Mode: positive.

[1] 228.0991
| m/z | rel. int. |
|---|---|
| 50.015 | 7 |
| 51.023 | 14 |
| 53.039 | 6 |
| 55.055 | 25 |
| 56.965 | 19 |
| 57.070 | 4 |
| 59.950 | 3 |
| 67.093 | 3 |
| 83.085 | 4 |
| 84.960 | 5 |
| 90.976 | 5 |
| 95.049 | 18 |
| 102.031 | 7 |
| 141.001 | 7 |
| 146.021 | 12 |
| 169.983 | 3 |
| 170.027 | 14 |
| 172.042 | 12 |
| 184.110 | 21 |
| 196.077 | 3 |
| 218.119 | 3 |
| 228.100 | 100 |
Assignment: The ion is C12H15NNaO2+. This ion alone may not settle the call. Retention 250 s.

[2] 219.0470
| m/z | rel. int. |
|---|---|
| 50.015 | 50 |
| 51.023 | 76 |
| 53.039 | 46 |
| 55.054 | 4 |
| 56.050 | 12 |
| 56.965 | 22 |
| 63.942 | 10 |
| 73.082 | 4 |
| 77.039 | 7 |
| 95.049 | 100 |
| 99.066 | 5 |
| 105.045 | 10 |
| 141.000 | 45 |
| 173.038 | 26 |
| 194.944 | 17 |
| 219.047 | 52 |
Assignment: Fragments: 95.049 C6H7O+, 53.039 C4H5+, 51.023 C4H3+. The ion is C12H11O2S+. Class: Benzene and substituted derivatives. Retention 218 s.

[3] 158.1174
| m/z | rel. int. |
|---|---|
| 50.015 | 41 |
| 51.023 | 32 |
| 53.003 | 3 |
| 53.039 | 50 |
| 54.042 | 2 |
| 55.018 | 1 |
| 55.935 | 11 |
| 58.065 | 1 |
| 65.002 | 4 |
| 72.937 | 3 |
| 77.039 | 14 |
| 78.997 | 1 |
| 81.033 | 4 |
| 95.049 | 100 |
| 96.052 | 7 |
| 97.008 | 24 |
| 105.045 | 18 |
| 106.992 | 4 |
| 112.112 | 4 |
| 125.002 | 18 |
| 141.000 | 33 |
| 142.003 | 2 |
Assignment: The ion is C8H16NO2+. Retention 282 s.

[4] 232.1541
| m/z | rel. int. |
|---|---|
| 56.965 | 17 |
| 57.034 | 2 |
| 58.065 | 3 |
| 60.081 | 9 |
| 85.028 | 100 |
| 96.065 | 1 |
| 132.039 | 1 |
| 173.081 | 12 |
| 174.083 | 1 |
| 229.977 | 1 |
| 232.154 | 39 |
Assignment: Fragment formulas: 173.081 C8H13O4+, 85.028 C4H5O2+, 60.081 C3H10N+. Level 3: CAR 4:0 | C11H21NO4 | [M+H]+. Retention 240 s.

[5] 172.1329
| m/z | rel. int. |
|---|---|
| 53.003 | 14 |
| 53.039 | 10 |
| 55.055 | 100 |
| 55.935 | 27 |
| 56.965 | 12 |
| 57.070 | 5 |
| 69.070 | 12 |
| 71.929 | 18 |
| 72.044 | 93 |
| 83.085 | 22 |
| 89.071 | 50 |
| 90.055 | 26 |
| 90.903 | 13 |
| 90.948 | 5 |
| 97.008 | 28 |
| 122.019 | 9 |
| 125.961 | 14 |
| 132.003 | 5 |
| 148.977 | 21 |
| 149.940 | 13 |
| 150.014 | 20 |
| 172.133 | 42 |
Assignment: The ion is C9H18NO2+. Retention 228 s.

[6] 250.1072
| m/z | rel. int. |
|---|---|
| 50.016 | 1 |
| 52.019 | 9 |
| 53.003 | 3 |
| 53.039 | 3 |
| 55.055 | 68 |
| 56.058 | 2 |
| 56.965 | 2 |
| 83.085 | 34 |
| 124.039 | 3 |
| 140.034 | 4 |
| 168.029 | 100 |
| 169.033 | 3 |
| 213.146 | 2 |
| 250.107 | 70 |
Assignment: Peaks explained: 168.029 C7H6NO4+, 83.085 C6H11+, 55.055 C4H7+, 52.019 C3H2N+. Tentative composition C13H16NO4+. Retention 232 s.

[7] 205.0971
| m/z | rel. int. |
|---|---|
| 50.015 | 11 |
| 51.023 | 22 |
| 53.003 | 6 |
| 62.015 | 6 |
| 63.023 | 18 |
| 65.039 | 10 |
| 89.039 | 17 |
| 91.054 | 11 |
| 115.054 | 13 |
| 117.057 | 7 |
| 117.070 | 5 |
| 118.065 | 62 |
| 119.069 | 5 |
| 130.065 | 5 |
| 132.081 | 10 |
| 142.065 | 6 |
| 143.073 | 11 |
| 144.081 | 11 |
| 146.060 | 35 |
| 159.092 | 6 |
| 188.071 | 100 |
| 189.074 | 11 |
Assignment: Tentative: Tryptophan (C11H12N2O2, [M+H]+), NC(Cc1c[nH]c2ccccc12)C(=O)O, or a close isomer. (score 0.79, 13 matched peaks). Retention 267 s.

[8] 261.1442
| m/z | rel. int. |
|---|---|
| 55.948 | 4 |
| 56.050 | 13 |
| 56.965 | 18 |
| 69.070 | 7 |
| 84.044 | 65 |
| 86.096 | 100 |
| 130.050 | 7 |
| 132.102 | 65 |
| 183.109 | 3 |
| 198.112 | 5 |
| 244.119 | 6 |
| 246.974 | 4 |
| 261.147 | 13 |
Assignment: [M+H]+, C11H20N2O5, O=C(O)C(CC(C)C)NC(=O)CCC(N)C(=O)O, gamma-Glutamylleucine [level 2] A positional isomer or stereoisomer could give the same spectrum. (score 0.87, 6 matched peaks). Retention 262 s.

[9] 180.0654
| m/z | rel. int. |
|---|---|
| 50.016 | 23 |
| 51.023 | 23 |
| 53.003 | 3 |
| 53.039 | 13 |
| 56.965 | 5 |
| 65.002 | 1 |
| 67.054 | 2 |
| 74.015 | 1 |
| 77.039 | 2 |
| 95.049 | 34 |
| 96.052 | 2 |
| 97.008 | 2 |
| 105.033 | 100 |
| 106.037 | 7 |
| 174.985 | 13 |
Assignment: The ion is C9H10NO3+. Class: Benzene and substituted derivatives. Retention 309 s.

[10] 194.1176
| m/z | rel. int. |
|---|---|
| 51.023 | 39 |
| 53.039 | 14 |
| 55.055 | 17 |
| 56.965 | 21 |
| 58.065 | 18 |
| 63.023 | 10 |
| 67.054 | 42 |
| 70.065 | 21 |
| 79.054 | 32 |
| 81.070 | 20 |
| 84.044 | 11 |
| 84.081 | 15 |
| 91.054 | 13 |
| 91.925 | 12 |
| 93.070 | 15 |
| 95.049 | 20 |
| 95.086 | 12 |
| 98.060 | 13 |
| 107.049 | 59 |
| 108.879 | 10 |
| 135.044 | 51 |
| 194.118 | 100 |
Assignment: The ion is C11H16NO2+. Retention 231 s.

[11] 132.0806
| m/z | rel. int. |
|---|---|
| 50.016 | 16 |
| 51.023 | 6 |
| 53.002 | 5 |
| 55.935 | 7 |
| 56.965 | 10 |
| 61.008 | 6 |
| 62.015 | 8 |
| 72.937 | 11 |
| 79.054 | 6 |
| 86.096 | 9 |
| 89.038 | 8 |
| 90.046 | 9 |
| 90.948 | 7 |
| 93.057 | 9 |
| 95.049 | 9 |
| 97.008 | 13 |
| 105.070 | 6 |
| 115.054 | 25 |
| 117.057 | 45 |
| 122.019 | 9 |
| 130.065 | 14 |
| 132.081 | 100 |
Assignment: The ion is C9H10N+. Retention 269 s.

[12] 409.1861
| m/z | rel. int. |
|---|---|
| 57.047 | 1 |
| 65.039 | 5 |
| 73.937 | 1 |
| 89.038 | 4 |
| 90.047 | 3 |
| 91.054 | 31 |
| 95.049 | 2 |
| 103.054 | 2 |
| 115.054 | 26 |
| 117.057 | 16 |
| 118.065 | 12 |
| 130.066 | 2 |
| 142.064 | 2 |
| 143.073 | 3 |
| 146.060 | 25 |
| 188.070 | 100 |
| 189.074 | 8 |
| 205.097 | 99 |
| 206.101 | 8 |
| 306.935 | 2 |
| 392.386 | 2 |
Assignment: The ion is C22H25N4O4+. Class: Indoles and derivatives. Retention 270 s.

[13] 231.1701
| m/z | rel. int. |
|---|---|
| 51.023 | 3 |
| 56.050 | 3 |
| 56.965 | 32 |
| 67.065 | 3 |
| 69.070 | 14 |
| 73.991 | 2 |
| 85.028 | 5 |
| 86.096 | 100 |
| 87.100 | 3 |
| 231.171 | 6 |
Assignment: Ion C11H23N2O3+, likely [M+H]+ of C11H22N2O3; structure open. Class: Carboxylic acids and derivatives. Retention 244 s.

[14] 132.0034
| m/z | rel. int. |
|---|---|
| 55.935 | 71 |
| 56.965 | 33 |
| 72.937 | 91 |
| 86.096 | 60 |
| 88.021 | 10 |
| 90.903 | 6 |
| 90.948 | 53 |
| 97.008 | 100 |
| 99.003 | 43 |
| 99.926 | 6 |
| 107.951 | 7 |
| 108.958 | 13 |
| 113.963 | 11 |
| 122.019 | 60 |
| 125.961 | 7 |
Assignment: No confident match or formula. Retention 287 s.

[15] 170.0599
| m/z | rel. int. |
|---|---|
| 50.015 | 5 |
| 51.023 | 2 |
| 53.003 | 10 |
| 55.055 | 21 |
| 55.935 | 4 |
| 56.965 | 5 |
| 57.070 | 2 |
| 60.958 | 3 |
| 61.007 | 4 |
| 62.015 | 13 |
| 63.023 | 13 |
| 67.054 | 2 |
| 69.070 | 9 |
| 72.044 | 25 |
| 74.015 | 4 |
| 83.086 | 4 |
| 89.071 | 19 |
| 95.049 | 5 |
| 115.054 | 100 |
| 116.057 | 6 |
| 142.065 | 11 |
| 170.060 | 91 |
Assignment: The ion is C11H8NO+. Retention 271 s.
Ranked candidates for C11H9NO2 [M+H-H2O]+: 3-amino-2-naphthoic acid, Nc1cc2ccccc2cc1C(=O)O: 0.07 | Indoleacrylic acid, O=C(O)C=Cc1c[nH]c2ccccc12: 0.03 | other: 0.90

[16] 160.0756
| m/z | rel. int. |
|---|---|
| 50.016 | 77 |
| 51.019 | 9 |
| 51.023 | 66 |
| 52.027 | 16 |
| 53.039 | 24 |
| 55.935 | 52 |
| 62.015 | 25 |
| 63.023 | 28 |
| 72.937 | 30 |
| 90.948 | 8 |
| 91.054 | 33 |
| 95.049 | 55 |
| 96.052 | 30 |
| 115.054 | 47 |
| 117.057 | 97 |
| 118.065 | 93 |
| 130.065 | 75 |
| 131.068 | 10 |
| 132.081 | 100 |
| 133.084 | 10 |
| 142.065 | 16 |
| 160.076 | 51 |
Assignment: Ion C10H10NO+, likely [M+H]+ of C10H9NO; structure open. Retention 270 s.
Ranked candidates for C10H9NO [M+H]+: Indole-3-acetaldehyde, O=CCc1c[nH]c2ccccc12: 0.13 | other: 0.87

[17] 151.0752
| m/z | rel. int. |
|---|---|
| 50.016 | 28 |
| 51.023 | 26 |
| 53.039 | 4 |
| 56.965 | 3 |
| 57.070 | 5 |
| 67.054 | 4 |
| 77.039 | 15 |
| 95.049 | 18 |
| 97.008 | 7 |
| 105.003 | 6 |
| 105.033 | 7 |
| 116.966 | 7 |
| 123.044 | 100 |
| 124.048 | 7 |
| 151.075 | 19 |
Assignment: The ion is C9H11O2+. Retention 251 s.

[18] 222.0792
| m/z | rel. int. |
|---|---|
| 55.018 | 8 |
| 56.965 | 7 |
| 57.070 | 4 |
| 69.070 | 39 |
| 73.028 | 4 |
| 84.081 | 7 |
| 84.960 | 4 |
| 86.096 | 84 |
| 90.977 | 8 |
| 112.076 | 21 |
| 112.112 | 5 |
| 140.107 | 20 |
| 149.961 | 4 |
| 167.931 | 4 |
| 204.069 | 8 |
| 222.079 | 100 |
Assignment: Peaks explained: 204.069 C8H14NO3S+, 140.107 C8H14NO+, 112.076 C6H10NO+, 86.096 C5H12N+, 69.070 C5H9+, 55.018 C3H3O+. Ion C8H16NO4S+, likely [M+H]+ of C8H15NO4S; structure open. Retention 229 s.
Ranked candidates for C8H15NO4S [M+H]+: O=C(CCS(=O)(=O)O)N1CCCCC1 (in silico): 0.18 | other: 0.82

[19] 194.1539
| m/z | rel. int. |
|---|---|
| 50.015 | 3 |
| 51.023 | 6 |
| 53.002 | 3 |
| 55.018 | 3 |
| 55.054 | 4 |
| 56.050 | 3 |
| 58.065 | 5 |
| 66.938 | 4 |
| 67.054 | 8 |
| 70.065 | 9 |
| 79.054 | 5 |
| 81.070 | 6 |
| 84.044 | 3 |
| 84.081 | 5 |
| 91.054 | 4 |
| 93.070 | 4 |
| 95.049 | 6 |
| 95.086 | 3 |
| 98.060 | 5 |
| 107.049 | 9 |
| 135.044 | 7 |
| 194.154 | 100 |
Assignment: Ion C12H20NO+, likely [M+H]+ of C12H19NO; structure open. Retention 260 s.
Ranked candidates for C12H19NO [M+H]+: 1-azatricyclo[7.3.1.05,13]tridecan-2-one, O=C1CCC2CCCC3CCCN1C32: 0.17 | other: 0.83

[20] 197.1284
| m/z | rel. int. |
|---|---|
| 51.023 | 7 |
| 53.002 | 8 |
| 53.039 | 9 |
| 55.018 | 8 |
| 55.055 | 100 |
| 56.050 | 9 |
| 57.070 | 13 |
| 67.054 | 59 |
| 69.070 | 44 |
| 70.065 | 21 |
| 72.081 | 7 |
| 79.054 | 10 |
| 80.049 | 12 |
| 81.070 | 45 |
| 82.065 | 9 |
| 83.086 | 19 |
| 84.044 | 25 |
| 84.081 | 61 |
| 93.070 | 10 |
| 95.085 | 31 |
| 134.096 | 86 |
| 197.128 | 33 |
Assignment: Main product ions: 134.096 C9H12N+, 84.081 C5H10N+, 81.070 C6H9+, 69.070 C5H9+, 67.054 C5H7+, 55.055 C4H7+. The ion is C10H17N2O2+. Retention 272 s.
Ranked candidates for C10H16N2O2 [M+H]+: alpha-Amino-1H-pyrrole-1-hexanoic acid, NC(CCCCn1cccc1)C(=O)O: 0.06 | Amyclenomycin, NC1C=CC(CCC(N)C(=O)O)C=C1: 0.04 | other: 0.90

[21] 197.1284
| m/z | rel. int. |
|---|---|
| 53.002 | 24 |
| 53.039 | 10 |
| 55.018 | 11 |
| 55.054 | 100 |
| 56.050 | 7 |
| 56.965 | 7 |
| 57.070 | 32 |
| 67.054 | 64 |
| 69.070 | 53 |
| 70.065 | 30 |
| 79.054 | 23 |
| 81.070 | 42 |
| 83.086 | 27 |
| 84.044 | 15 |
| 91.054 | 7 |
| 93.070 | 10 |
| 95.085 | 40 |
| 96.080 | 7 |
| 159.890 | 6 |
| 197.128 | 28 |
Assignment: Fragment formulas: 95.085 C7H11+, 81.070 C6H9+, 69.070 C5H9+, 67.054 C5H7+, 57.070 C4H9+, 55.054 C4H7+. The ion is C10H17N2O2+. Retention 297 s.

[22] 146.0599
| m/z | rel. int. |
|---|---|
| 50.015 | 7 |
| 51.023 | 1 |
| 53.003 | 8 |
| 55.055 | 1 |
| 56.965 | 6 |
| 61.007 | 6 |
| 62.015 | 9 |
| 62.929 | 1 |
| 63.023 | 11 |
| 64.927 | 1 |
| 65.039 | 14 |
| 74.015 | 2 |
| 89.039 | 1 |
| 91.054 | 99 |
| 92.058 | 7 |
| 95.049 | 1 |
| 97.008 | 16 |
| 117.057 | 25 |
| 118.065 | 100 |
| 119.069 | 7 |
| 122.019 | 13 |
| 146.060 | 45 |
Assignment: Fragments: 118.065 C8H8N+, 91.054 C7H7+, 65.039 C5H5+, 63.023 C5H3+, 53.003 C3HO+. The ion is C9H8NO+. Class: Indoles and derivatives. Possibly formed in the source. Retention 269 s.

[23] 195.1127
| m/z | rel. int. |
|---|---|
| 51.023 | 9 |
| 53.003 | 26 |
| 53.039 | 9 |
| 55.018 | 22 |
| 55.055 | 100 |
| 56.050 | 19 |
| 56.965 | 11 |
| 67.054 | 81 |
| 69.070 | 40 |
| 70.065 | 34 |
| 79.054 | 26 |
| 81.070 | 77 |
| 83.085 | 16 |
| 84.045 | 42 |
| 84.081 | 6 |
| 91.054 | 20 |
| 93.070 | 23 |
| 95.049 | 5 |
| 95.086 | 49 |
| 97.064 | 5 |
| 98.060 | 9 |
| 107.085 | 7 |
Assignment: The ion is C10H15N2O2+. Retention 257 s.
Ranked candidates for C10H14N2O2 [M+H]+: 1,8-diisocyanatooct-1-ene, O=C=NC=CCCCCCCN=C=O: 0.07 | 1,3-bis(isocyanatomethyl)cyclohexane, O=C=NCC1CCCC(CN=C=O)C1: 0.05 | other: 0.88

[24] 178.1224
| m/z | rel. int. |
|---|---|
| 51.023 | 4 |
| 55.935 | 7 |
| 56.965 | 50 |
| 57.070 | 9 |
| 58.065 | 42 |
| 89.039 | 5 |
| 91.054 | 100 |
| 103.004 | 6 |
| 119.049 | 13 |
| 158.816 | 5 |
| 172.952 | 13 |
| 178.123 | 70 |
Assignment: The ion is C11H16NO+. Retention 233 s.
Ranked candidates for C11H16NO [M]+: trimethyl(phenacyl)azanium, C[N+](C)(C)CC(=O)c1ccccc1: 0.30 | other: 0.70

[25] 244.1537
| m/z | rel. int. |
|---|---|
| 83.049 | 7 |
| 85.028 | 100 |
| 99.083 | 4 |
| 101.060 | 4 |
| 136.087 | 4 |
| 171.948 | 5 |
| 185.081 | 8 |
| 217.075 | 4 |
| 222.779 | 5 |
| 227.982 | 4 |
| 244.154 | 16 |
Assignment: Main product ions: 185.081 C9H13O4+, 101.060 C5H9O2+, 85.028 C4H5O2+, 83.049 C5H7O+. The ion is C12H22NO4+. Retention 293 s.

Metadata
Sample origin: Homo sapiens
Acquired on: Q Exactive
Sample: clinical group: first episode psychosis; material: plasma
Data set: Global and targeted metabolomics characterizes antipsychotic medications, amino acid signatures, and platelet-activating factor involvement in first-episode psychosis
